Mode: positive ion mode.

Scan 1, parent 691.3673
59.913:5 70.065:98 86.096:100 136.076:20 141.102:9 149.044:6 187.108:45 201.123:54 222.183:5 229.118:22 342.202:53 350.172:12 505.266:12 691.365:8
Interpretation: Likely formula C33H50N6O10 ([M+H]+, ion C33H51N6O10+). Class: Polypeptides. Retention 259 s.
Fragment ions: m/z 70.065 C4H8N+; m/z 86.096 C5H12N+; m/z 136.076 C8H10NO+; m/z 141.102 C7H13N2O+; m/z 149.044 C5H9O5+; m/z 187.108 C8H15N2O3+; m/z 201.123 C9H17N2O3+; m/z 229.118 C10H17N2O4+; m/z 342.202 C16H28N3O5+; m/z 350.172 C17H24N3O5+; m/z 505.266 C25H37N4O7+; m/z 691.365 C33H51N6O10+ precursor

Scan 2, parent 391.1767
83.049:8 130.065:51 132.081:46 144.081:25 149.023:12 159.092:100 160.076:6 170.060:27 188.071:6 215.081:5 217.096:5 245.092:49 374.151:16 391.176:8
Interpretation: [M+H]+ of C22H22N4O3. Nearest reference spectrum H-trp-trp-oh, NC(Cc1c[nH]c2ccccc12)C(=O)NC(Cc1c[nH]c2ccccc12)C(=O)O; the fit is partial, so an isomer is as likely. Class: Organic acids and derivatives / Carboxylic acids and derivatives. Retention 260 s.
Fragment ions: m/z 130.065 C9H8N+; m/z 132.081 C9H10N+; m/z 144.081 C10H10N+; m/z 149.023 C8H5O3+; m/z 159.092 C10H11N2+; m/z 170.060 C11H8NO+; m/z 188.071 C11H10NO2+; m/z 215.081 C12H11N2O2+; m/z 217.096 C12H13N2O2+; m/z 245.092 C13H13N2O3+; m/z 374.151 C22H20N3O3+ (NH3 lost); m/z 391.176 C22H23N4O3+ precursor

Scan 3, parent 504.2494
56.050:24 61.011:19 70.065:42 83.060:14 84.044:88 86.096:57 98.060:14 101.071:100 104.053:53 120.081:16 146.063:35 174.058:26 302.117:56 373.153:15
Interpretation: Likely formula C21H37N5O7S ([M+H]+, ion C21H38N5O7S+). Class: Carboxylic acids and derivatives. Retention 261 s.
Structure candidates for C21H37N5O7S [M+H]+, most likely first: CSCCC(NC(C)=O)C(=O)NC(CCC(N)=O)C(=O)NC(C)C(=O)NC(CC(C)C)C(=O)O (in silico) 0.07; CCC(C)C(NC(=O)C(C)NC(=O)C(CCC(N)=O)NC(=O)C(CCSC)NC(C)=O)C(=O)O (in silico) 0.03; something else 0.90
Fragment ions: m/z 56.050 C3H6N+; m/z 61.011 C2H5S+; m/z 70.065 C4H8N+; m/z 83.060 C4H7N2+; m/z 84.044 C4H6NO+; m/z 86.096 C5H12N+; m/z 98.060 C5H8NO+; m/z 101.071 C4H9N2O+; m/z 104.053 C4H10NS+; m/z 120.081 C8H10N+; m/z 146.063 C6H12NOS+; m/z 174.058 C7H12NO2S+; m/z 302.117 C12H20N3O4S+; m/z 373.153 C15H25N4O5S+

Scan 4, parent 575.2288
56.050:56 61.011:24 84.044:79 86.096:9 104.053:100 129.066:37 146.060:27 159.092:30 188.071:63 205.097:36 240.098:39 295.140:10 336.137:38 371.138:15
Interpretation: Likely formula C26H34N6O7S ([M+H]+, ion C26H35N6O7S+). Class: Polypeptides. Retention 261 s.
Structure candidates for C26H34N6O7S [M+H]+, most likely first: CSCCC(NC(=O)C(CCC(N)=O)NC(=O)C1CCC(=O)N1)C(=O)NC(Cc1c[nH]c2ccccc12)C(=O)O (in silico) 0.23; something else 0.77
Fragment ions: m/z 56.050 C3H6N+; m/z 61.011 C2H5S+; m/z 84.044 C4H6NO+; m/z 86.096 C5H12N+; m/z 104.053 C4H10NS+; m/z 129.066 C5H9N2O2+; m/z 146.060 C9H8NO+; m/z 159.092 C10H11N2+; m/z 188.071 C11H10NO2+; m/z 205.097 C11H13N2O2+; m/z 240.098 C10H14N3O4+; m/z 295.140 C13H19N4O4+

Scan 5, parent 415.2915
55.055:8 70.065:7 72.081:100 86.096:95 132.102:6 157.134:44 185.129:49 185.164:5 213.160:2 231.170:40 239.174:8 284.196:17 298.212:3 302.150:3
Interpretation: Likely formula C20H38N4O5 ([M+H]+, ion C20H39N4O5+). Class: Polypeptides. Retention 261 s.
Structure candidates for C20H38N4O5 [M+H]+, most likely first: CCC(C)C(NC(=O)C(NC(=O)C(NC(=O)C(C)N)C(C)CC)C(C)C)C(=O)O (in silico) 0.07; CCC(C)C(NC(=O)C(C)N)C(=O)NC(C(=O)NC(CC(C)C)C(=O)O)C(C)C (in silico) 0.03; something else 0.90
Fragment ions: m/z 55.055 C4H7+; m/z 70.065 C4H8N+; m/z 72.081 C4H10N+; m/z 86.096 C5H12N+; m/z 132.102 C6H14NO2+; m/z 157.134 C8H17N2O+; m/z 185.129 C9H17N2O2+; m/z 185.164 C10H21N2O+; m/z 231.170 C11H23N2O3+; m/z 239.174 C13H23N2O2+; m/z 284.196 C14H26N3O3+

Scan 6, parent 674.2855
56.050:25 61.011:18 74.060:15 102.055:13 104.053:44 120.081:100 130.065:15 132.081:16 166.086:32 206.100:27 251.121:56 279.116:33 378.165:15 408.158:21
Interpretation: Likely formula C32H43N5O9S ([M+H]+, ion C32H44N5O9S+). Class: Carboxylic acids and derivatives. Retention 263 s.
Structure candidates for C32H43N5O9S [M+H]+, most likely first: CSCCC(N)C(=O)NC(Cc1ccccc1)C(=O)NC(CCC(=O)O)C(=O)NC(C(=O)NC(Cc1ccccc1)C(=O)O)C(C)O (in silico) 0.21; something else 0.79
Fragment ions: m/z 56.050 C3H6N+; m/z 61.011 C2H5S+; m/z 74.060 C3H8NO+; m/z 102.055 C4H8NO2+; m/z 104.053 C4H10NS+; m/z 120.081 C8H10N+; m/z 130.065 C9H8N+; m/z 132.081 C9H10N+; m/z 166.086 C9H12NO2+; m/z 206.100 C12H16NS+; m/z 251.121 C13H19N2OS+; m/z 408.158 C19H26N3O5S+

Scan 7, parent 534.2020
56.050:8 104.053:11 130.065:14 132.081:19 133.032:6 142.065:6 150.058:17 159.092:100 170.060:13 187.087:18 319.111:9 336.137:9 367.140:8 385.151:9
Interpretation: Likely formula C24H31N5O7S ([M+H]+, ion C24H32N5O7S+). Retention 264 s.
Structure candidates for C24H31N5O7S [M+H]+, most likely first: CSCCC(NC(=O)C(Cc1c[nH]c2ccccc12)NC(=O)C(CO)NC(=O)C1CCC(=O)N1)C(=O)O (in silico) 0.20; something else 0.80
Fragment ions: m/z 56.050 C3H6N+; m/z 104.053 C4H10NS+; m/z 130.065 C9H8N+; m/z 132.081 C9H10N+; m/z 133.032 C5H9O2S+; m/z 142.065 C10H8N+; m/z 150.058 C5H12NO2S+; m/z 159.092 C10H11N2+; m/z 187.087 C11H11N2O+; m/z 319.111 C16H19N2O3S+; m/z 336.137 C16H22N3O3S+; m/z 367.140 C19H19N4O4+; m/z 385.151 C19H21N4O5+

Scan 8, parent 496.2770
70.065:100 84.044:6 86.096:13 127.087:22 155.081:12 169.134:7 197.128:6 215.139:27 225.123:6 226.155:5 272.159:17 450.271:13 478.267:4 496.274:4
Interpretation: Likely formula C23H37N5O7 ([M+H]+, ion C23H38N5O7+). Retention 265 s.
Fragment ions: m/z 70.065 C4H8N+; m/z 84.044 C4H6NO+; m/z 86.096 C5H12N+; m/z 127.087 C6H11N2O+; m/z 155.081 C7H11N2O2+; m/z 169.134 C9H17N2O+; m/z 197.128 C10H17N2O2+; m/z 215.139 C10H19N2O3+; m/z 226.155 C11H20N3O2+; m/z 450.271 C22H36N5O5+ (CH2O2 lost); m/z 478.267 C23H36N5O6+ (H2O lost); m/z 496.274 C23H38N5O7+ precursor

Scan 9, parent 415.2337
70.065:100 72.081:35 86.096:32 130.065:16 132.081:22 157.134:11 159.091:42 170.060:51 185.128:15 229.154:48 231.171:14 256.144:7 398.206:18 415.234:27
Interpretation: Likely formula C22H30N4O4 ([M+H]+, ion C22H31N4O4+). Retention 265 s.
Structure candidates for C22H30N4O4 [M+H]+, most likely first: CCC(C)C(NC(=O)C1CCCN1C(=O)C(N)Cc1c[nH]c2ccccc12)C(=O)O 0.49; CC(C)CC(NC(=O)C1CCCN1C(=O)C(N)Cc1c[nH]c2ccccc12)C(=O)O 0.05; something else 0.46
Fragment ions: m/z 70.065 C4H8N+; m/z 72.081 C4H10N+; m/z 86.096 C5H12N+; m/z 130.065 C9H8N+; m/z 132.081 C9H10N+; m/z 157.134 C8H17N2O+; m/z 159.091 C10H11N2+; m/z 170.060 C11H8NO+; m/z 185.128 C9H17N2O2+; m/z 229.154 C11H21N2O3+; m/z 231.171 C11H23N2O3+; m/z 256.144 C15H18N3O+; m/z 398.206 C22H28N3O4+ (NH3 lost); m/z 415.234 C22H31N4O4+ precursor

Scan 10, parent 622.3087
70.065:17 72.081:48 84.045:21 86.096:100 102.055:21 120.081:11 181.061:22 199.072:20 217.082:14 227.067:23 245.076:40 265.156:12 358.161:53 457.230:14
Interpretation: Likely formula C29H43N5O10 ([M+H]+, ion C29H44N5O10+). Retention 267 s.
Structure candidates for C29H43N5O10 [M+H]+, most likely first: CC(C)CC(NC(=O)C(CC(=O)O)NC(=O)C(N)CCC(=O)O)C(=O)NC(C(=O)NC(Cc1ccccc1)C(=O)O)C(C)C (in silico) 0.15; CCC(C)C(NC(=O)C(CC(=O)O)NC(=O)C(N)CCC(=O)O)C(=O)NC(C(=O)NC(Cc1ccccc1)C(=O)O)C(C)C (in silico) 0.06; something else 0.79
Fragment ions: m/z 70.065 C4H8N+; m/z 72.081 C4H10N+; m/z 84.045 C4H6NO+; m/z 86.096 C5H12N+; m/z 102.055 C4H8NO2+; m/z 120.081 C8H10N+; m/z 181.061 C8H9N2O3+; m/z 199.072 C8H11N2O4+; m/z 217.082 C8H13N2O5+; m/z 227.067 C9H11N2O5+; m/z 245.076 C9H13N2O6+; m/z 265.156 C14H21N2O3+; m/z 358.161 C15H24N3O7+; m/z 457.230 C20H33N4O8+

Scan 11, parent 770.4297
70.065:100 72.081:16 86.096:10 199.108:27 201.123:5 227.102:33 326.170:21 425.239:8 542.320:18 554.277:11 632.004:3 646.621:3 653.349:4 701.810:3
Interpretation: Likely formula C35H59N7O12 ([M+H]+, ion C35H60N7O12+). Retention 268 s.
Fragment ions: m/z 70.065 C4H8N+; m/z 72.081 C4H10N+; m/z 86.096 C5H12N+; m/z 199.108 C9H15N2O3+; m/z 201.123 C9H17N2O3+; m/z 227.102 C10H15N2O4+; m/z 326.170 C15H24N3O5+; m/z 542.320 C25H44N5O8+; m/z 554.277 C20H40N7O11+

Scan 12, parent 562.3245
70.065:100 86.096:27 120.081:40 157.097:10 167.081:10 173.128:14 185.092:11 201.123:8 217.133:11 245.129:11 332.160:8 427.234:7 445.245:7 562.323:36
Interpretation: Likely formula C28H43N5O7 ([M+H]+, ion C28H44N5O7+). Class: Polypeptides. Retention 268 s.
Structure candidates for C28H43N5O7 [M+H]+, most likely first: CCC(C)C(NC(=O)C(CO)NC(=O)C1CCCN1C(=O)C(N)Cc1ccccc1)C(=O)NC(C(=O)O)C(C)C (in silico) 0.19; something else 0.81
Fragment ions: m/z 70.065 C4H8N+; m/z 86.096 C5H12N+; m/z 120.081 C8H10N+; m/z 157.097 C7H13N2O2+; m/z 167.081 C8H11N2O2+; m/z 173.128 C8H17N2O2+; m/z 185.092 C8H13N2O3+; m/z 201.123 C9H17N2O3+; m/z 217.133 C13H17N2O+; m/z 245.129 C14H17N2O2+; m/z 332.160 C17H22N3O4+; m/z 427.234 C23H31N4O4+; m/z 445.245 C23H33N4O5+; m/z 562.323 C28H44N5O7+ precursor

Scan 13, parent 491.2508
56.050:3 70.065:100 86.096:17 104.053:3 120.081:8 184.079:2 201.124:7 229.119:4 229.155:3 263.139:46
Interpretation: The ion is C24H35N4O7+. Retention 269 s.
Fragment ions: m/z 70.065 C4H8N+; m/z 86.096 C5H12N+; m/z 120.081 C8H10N+; m/z 201.124 C9H17N2O3+; m/z 263.139 C14H19N2O3+

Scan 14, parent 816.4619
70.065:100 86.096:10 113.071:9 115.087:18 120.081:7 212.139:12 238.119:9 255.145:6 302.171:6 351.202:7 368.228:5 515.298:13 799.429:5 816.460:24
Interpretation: Likely formula C39H61N9O10 ([M+H]+, ion C39H62N9O10+). Retention 269 s.
Fragment ions: m/z 70.065 C4H8N+; m/z 86.096 C5H12N+; m/z 113.071 C5H9N2O+; m/z 115.087 C5H11N2O+; m/z 120.081 C8H10N+; m/z 212.139 C10H18N3O2+; m/z 238.119 C11H16N3O3+; m/z 255.145 C11H19N4O3+; m/z 302.171 C13H24N3O5+; m/z 816.460 C39H62N9O10+ precursor

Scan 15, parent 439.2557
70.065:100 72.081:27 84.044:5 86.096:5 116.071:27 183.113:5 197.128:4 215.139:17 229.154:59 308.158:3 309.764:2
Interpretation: Likely formula C21H34N4O6 ([M+H]+, ion C21H35N4O6+). Retention 269 s.
Fragment ions: m/z 70.065 C4H8N+; m/z 72.081 C4H10N+; m/z 84.044 C4H6NO+; m/z 86.096 C5H12N+; m/z 116.071 C5H10NO2+; m/z 183.113 C9H15N2O2+; m/z 197.128 C10H17N2O2+; m/z 215.139 C10H19N2O3+; m/z 229.154 C11H21N2O3+

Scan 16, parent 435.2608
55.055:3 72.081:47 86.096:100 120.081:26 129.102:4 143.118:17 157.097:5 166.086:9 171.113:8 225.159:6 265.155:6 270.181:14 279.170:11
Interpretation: Likely formula C22H34N4O5 ([M+H]+, ion C22H35N4O5+). Class: Polypeptides. Retention 270 s.
Structure candidates for C22H34N4O5 [M+H]+, most likely first: CC(C)CC(NC(=O)CNC(=O)C(N)C(C)C)C(=O)NC(Cc1ccccc1)C(=O)O (in silico) 0.14; something else 0.86
Fragment ions: m/z 72.081 C4H10N+; m/z 86.096 C5H12N+; m/z 120.081 C8H10N+; m/z 143.118 C7H15N2O+; m/z 157.097 C7H13N2O2+; m/z 166.086 C9H12NO2+; m/z 171.113 C8H15N2O2+; m/z 225.159 C12H21N2O2+; m/z 265.155 C14H21N2O3+; m/z 270.181 C13H24N3O3+; m/z 279.170 C15H23N2O3+

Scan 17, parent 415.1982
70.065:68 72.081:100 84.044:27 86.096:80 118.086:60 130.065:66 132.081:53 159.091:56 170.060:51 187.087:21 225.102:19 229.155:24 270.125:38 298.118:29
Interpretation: Likely formula C21H26N4O5 ([M+H]+, ion C21H27N4O5+). Class: Carboxylic acids and derivatives. Retention 270 s.
Structure candidates for C21H26N4O5 [M+H]+, most likely first: CC(C)C(NC(=O)C(Cc1c[nH]c2ccccc12)NC(=O)C1CCC(=O)N1)C(=O)O (in silico) 0.17; something else 0.83
Fragment ions: m/z 70.065 C4H8N+; m/z 72.081 C4H10N+; m/z 84.044 C4H6NO+; m/z 86.096 C5H12N+; m/z 118.086 C5H12NO2+; m/z 130.065 C9H8N+; m/z 132.081 C9H10N+; m/z 159.091 C10H11N2+; m/z 170.060 C11H8NO+; m/z 187.087 C11H11N2O+; m/z 225.102 C14H13N2O+; m/z 229.155 C11H21N2O3+; m/z 298.118 C16H16N3O3+

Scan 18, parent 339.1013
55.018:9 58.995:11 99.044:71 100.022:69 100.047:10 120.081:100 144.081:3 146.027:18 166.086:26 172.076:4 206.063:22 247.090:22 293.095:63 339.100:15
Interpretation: Likely formula C15H18N2O5S ([M+H]+, ion C15H19N2O5S+). Class: Carboxylic acids and derivatives. Retention 270 s.
Structure candidates for C15H18N2O5S [M+H]+, most likely first: CC1(C(=O)O)NC(C(=O)NC(Cc2ccccc2)C(=O)O)CS1 (in silico) 0.18; CC1(C(=O)NC(Cc2ccccc2)C(=O)O)NC(C(=O)O)CS1 (in silico) 0.03; something else 0.79
Fragment ions: m/z 55.018 C3H3O+; m/z 58.995 C2H3S+; m/z 99.044 C5H7O2+; m/z 100.022 C4H6NS+; m/z 120.081 C8H10N+; m/z 146.027 C5H8NO2S+; m/z 166.086 C9H12NO2+; m/z 206.063 C11H12NOS+; m/z 247.090 C13H15N2OS+ (C2H4O4 lost); m/z 293.095 C14H17N2O3S+ (CH2O2 lost); m/z 339.100 C15H19N2O5S+ precursor

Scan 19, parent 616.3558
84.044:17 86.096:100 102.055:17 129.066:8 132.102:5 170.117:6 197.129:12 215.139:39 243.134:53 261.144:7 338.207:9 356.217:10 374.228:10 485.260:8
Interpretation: Likely formula C28H49N5O10 ([M+H]+, ion C28H50N5O10+). Retention 272 s.
Fragment ions: m/z 84.044 C4H6NO+; m/z 86.096 C5H12N+; m/z 102.055 C4H8NO2+; m/z 129.066 C5H9N2O2+; m/z 132.102 C6H14NO2+; m/z 170.117 C9H16NO2+; m/z 197.129 C10H17N2O2+; m/z 215.139 C10H19N2O3+; m/z 243.134 C11H19N2O4+; m/z 261.144 C11H21N2O5+; m/z 338.207 C17H28N3O4+; m/z 356.217 C17H30N3O5+; m/z 374.228 C17H32N3O6+; m/z 485.260 C22H37N4O8+

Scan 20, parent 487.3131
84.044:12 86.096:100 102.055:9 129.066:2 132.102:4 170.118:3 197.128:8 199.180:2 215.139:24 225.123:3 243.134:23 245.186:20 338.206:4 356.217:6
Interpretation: Likely formula C23H42N4O7 ([M+H]+, ion C23H43N4O7+). Retention 273 s.
Structure candidates for C23H42N4O7 [M+H]+, most likely first: CCC(C)C(N)C(=O)NC(CCC(=O)O)C(=O)NC(C(=O)NC(CC(C)C)C(=O)O)C(C)CC (in silico) 0.06; CCC(C)C(N)C(=O)NC(CCC(=O)O)C(=O)NC(C(=O)NC(C(=O)O)C(C)CC)C(C)CC (in silico) 0.05; something else 0.89
Fragment ions: m/z 84.044 C4H6NO+; m/z 86.096 C5H12N+; m/z 102.055 C4H8NO2+; m/z 197.128 C10H17N2O2+; m/z 215.139 C10H19N2O3+; m/z 243.134 C11H19N2O4+; m/z 245.186 C12H25N2O3+; m/z 338.206 C17H28N3O4+; m/z 356.217 C17H30N3O5+

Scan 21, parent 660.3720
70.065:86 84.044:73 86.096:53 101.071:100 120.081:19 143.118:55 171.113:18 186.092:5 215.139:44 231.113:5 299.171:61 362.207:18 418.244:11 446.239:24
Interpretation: Likely formula C32H49N7O8 ([M+H]+, ion C32H50N7O8+). Retention 274 s.
Structure candidates for C32H49N7O8 [M+H]+, most likely first: CC(C)CC(NC(=O)CN)C(=O)NC(CCC(N)=O)C(=O)NC(Cc1ccccc1)C(=O)N1CCCC1C(=O)NC(C(=O)O)C(C)C (in silico) 0.15; something else 0.85
Fragment ions: m/z 70.065 C4H8N+; m/z 84.044 C4H6NO+; m/z 86.096 C5H12N+; m/z 101.071 C4H9N2O+; m/z 120.081 C8H10N+; m/z 143.118 C7H15N2O+; m/z 171.113 C8H15N2O2+; m/z 186.092 C12H12NO+; m/z 215.139 C10H19N2O3+; m/z 231.113 C13H15N2O2+; m/z 362.207 C19H28N3O4+; m/z 446.239 C22H32N5O5+

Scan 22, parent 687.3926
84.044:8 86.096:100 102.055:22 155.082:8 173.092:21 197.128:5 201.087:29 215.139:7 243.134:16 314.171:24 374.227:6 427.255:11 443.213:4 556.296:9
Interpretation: Likely formula C31H54N6O11 ([M+H]+, ion C31H55N6O11+). Class: Carboxylic acids and derivatives. Retention 274 s.
Fragment ions: m/z 84.044 C4H6NO+; m/z 86.096 C5H12N+; m/z 102.055 C4H8NO2+; m/z 155.082 C7H11N2O2+; m/z 173.092 C7H13N2O3+; m/z 197.128 C10H17N2O2+; m/z 201.087 C8H13N2O4+; m/z 215.139 C10H19N2O3+; m/z 243.134 C11H19N2O4+; m/z 314.171 C14H24N3O5+; m/z 443.213 C19H31N4O8+; m/z 556.296 C25H42N5O9+

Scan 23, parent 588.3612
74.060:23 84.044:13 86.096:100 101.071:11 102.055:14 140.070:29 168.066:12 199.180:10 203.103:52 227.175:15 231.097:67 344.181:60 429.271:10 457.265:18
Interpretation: Likely formula C27H49N5O9 ([M+H]+, ion C27H50N5O9+). Class: Carboxylic acids and derivatives. Retention 275 s.
Fragment ions: m/z 74.060 C3H8NO+; m/z 84.044 C4H6NO+; m/z 86.096 C5H12N+; m/z 101.071 C4H9N2O+; m/z 102.055 C4H8NO2+; m/z 140.070 C7H10NO2+; m/z 168.066 C8H10NO3+; m/z 199.180 C11H23N2O+; m/z 203.103 C8H15N2O4+; m/z 227.175 C12H23N2O2+; m/z 231.097 C9H15N2O5+; m/z 344.181 C15H26N3O6+; m/z 429.271 C20H37N4O6+; m/z 457.265 C21H37N4O7+

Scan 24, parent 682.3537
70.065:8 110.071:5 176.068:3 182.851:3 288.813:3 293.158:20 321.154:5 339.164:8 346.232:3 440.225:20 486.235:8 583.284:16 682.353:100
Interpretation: Likely formula C32H49N7O8 ([M+Na]+, ion C32H49N7NaO8+). Retention 275 s.
Fragment ions: m/z 70.065 C4H8N+; m/z 110.071 C5H8N3+; m/z 583.284 C27H40N6NaO7+ (C5H9NO lost); m/z 682.353 C32H49N7NaO8+ precursor

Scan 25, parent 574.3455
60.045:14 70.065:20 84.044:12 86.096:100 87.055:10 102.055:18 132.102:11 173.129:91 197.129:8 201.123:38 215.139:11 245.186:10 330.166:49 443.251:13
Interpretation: Likely formula C26H47N5O9 ([M+H]+, ion C26H48N5O9+). Class: Carboxylic acids and derivatives. Retention 276 s.
Fragment ions: m/z 60.045 C2H6NO+; m/z 70.065 C4H8N+; m/z 84.044 C4H6NO+; m/z 86.096 C5H12N+; m/z 87.055 C3H7N2O+; m/z 102.055 C4H8NO2+; m/z 132.102 C6H14NO2+; m/z 173.129 C8H17N2O2+; m/z 197.129 C10H17N2O2+; m/z 201.123 C9H17N2O3+; m/z 215.139 C10H19N2O3+; m/z 245.186 C12H25N2O3+; m/z 330.166 C14H24N3O6+; m/z 443.251 C20H35N4O7+

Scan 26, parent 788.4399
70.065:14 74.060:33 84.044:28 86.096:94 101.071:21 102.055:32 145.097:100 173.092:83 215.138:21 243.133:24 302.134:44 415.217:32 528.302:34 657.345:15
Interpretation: Likely formula C35H61N7O13 ([M+H]+, ion C35H62N7O13+). Retention 276 s.
Fragment ions: m/z 70.065 C4H8N+; m/z 74.060 C3H8NO+; m/z 84.044 C4H6NO+; m/z 86.096 C5H12N+; m/z 101.071 C4H9N2O+; m/z 102.055 C4H8NO2+; m/z 145.097 C6H13N2O2+; m/z 173.092 C7H13N2O3+; m/z 215.138 C10H19N2O3+; m/z 243.133 C11H19N2O4+; m/z 302.134 C12H20N3O6+; m/z 657.345 C29H49N6O11+

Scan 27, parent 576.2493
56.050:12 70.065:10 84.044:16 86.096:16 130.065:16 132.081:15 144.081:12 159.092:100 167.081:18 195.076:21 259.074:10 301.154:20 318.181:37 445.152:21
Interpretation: Likely formula C27H37N5O7S ([M+H]+, ion C27H38N5O7S+). Class: Polypeptides. Retention 277 s.
Fragment ions: m/z 56.050 C3H6N+; m/z 70.065 C4H8N+; m/z 84.044 C4H6NO+; m/z 86.096 C5H12N+; m/z 130.065 C9H8N+; m/z 132.081 C9H10N+; m/z 144.081 C10H10N+; m/z 159.092 C10H11N2+; m/z 167.081 C8H11N2O2+; m/z 195.076 C9H11N2O3+; m/z 259.074 C10H15N2O4S+; m/z 318.181 C17H24N3O3+; m/z 445.152 C21H25N4O5S+

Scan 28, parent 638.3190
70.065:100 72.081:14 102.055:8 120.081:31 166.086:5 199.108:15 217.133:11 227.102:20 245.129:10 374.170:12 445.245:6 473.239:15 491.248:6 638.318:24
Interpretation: Likely formula C33H43N5O8 ([M+H]+, ion C33H44N5O8+). Retention 277 s.
Structure candidates for C33H43N5O8 [M+H]+, most likely first: CC(C)C(NC(=O)C(CCC(=O)O)NC(=O)C1CCCN1C(=O)C(N)Cc1ccccc1)C(=O)NC(Cc1ccccc1)C(=O)O (in silico) 0.19; something else 0.81
Fragment ions: m/z 70.065 C4H8N+; m/z 72.081 C4H10N+; m/z 102.055 C4H8NO2+; m/z 120.081 C8H10N+; m/z 166.086 C9H12NO2+; m/z 199.108 C9H15N2O3+; m/z 217.133 C13H17N2O+; m/z 227.102 C10H15N2O4+; m/z 245.129 C14H17N2O2+; m/z 374.170 C19H24N3O5+; m/z 445.245 C23H33N4O5+; m/z 473.239 C24H33N4O6+; m/z 491.248 C24H35N4O7+; m/z 638.318 C33H44N5O8+ precursor

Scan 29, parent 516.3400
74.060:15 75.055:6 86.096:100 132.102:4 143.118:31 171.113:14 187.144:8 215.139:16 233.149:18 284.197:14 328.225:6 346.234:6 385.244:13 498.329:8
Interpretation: Likely formula C24H45N5O7 ([M+H]+, ion C24H46N5O7+). Class: Carboxylic acids and derivatives. Retention 277 s.
Fragment ions: m/z 74.060 C3H8NO+; m/z 75.055 C2H7N2O+; m/z 86.096 C5H12N+; m/z 143.118 C7H15N2O+; m/z 171.113 C8H15N2O2+; m/z 187.144 C9H19N2O2+; m/z 215.139 C10H19N2O3+; m/z 233.149 C10H21N2O4+; m/z 284.197 C14H26N3O3+; m/z 346.234 C16H32N3O5+; m/z 385.244 C18H33N4O5+; m/z 498.329 C24H44N5O6+ (H2O lost)

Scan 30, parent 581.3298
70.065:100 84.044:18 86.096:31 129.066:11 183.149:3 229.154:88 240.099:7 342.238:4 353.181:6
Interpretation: Likely formula C27H44N6O8 ([M+H]+, ion C27H45N6O8+). Class: Polypeptides. Retention 277 s.
Fragment ions: m/z 70.065 C4H8N+; m/z 84.044 C4H6NO+; m/z 86.096 C5H12N+; m/z 129.066 C5H9N2O2+; m/z 229.154 C11H21N2O3+; m/z 342.238 C17H32N3O4+; m/z 353.181 C16H25N4O5+

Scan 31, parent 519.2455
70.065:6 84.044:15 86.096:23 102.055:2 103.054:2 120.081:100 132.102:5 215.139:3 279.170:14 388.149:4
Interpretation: Likely formula C25H34N4O8 ([M+H]+, ion C25H35N4O8+). Class: Polypeptides. Retention 278 s.
Structure candidates for C25H34N4O8 [M+H]+, most likely first: CC(C)CC(NC(=O)C(Cc1ccccc1)NC(=O)C(CCC(=O)O)NC(=O)C1CCC(=O)N1)C(=O)O (in silico) 0.17; something else 0.83
Fragment ions: m/z 70.065 C4H8N+; m/z 84.044 C4H6NO+; m/z 86.096 C5H12N+; m/z 120.081 C8H10N+; m/z 132.102 C6H14NO2+; m/z 279.170 C15H23N2O3+; m/z 388.149 C19H22N3O6+

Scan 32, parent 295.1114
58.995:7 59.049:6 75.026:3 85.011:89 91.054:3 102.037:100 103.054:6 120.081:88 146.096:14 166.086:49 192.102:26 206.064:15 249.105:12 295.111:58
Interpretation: Likely formula C14H18N2O3S ([M+H]+, ion C14H19N2O3S+). Class: Carboxylic acids and derivatives. Retention 278 s.
Structure candidates for C14H18N2O3S [M+H]+, most likely first: CC1NC(C(=O)NC(Cc2ccccc2)C(=O)O)CS1 0.20; something else 0.80
Fragment ions: m/z 58.995 C2H3S+; m/z 59.049 C3H7O+; m/z 85.011 C4H5S+; m/z 102.037 C4H8NS+; m/z 103.054 C8H7+; m/z 120.081 C8H10N+; m/z 146.096 C10H12N+; m/z 166.086 C9H12NO2+; m/z 192.102 C11H14NO2+; m/z 206.064 C11H12NOS+ (C3H7NO2 lost); m/z 249.105 C13H17N2OS+ (CH2O2 lost); m/z 295.111 C14H19N2O3S+ precursor

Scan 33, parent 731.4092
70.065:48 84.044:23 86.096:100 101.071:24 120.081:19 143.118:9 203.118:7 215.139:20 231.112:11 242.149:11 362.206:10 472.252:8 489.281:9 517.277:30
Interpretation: Likely formula C35H54N8O9 ([M+H]+, ion C35H55N8O9+). Class: Polypeptides. Retention 278 s.
Fragment ions: m/z 70.065 C4H8N+; m/z 84.044 C4H6NO+; m/z 86.096 C5H12N+; m/z 101.071 C4H9N2O+; m/z 120.081 C8H10N+; m/z 143.118 C7H15N2O+; m/z 203.118 C12H15N2O+; m/z 215.139 C10H19N2O3+; m/z 231.112 C13H15N2O2+; m/z 242.149 C11H20N3O3+; m/z 517.277 C25H37N6O6+

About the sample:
Species: Homo sapiens
Acquired on: Q Exactive
Treatment: after Trikafta
Clinical group: cystic fibrosis
Data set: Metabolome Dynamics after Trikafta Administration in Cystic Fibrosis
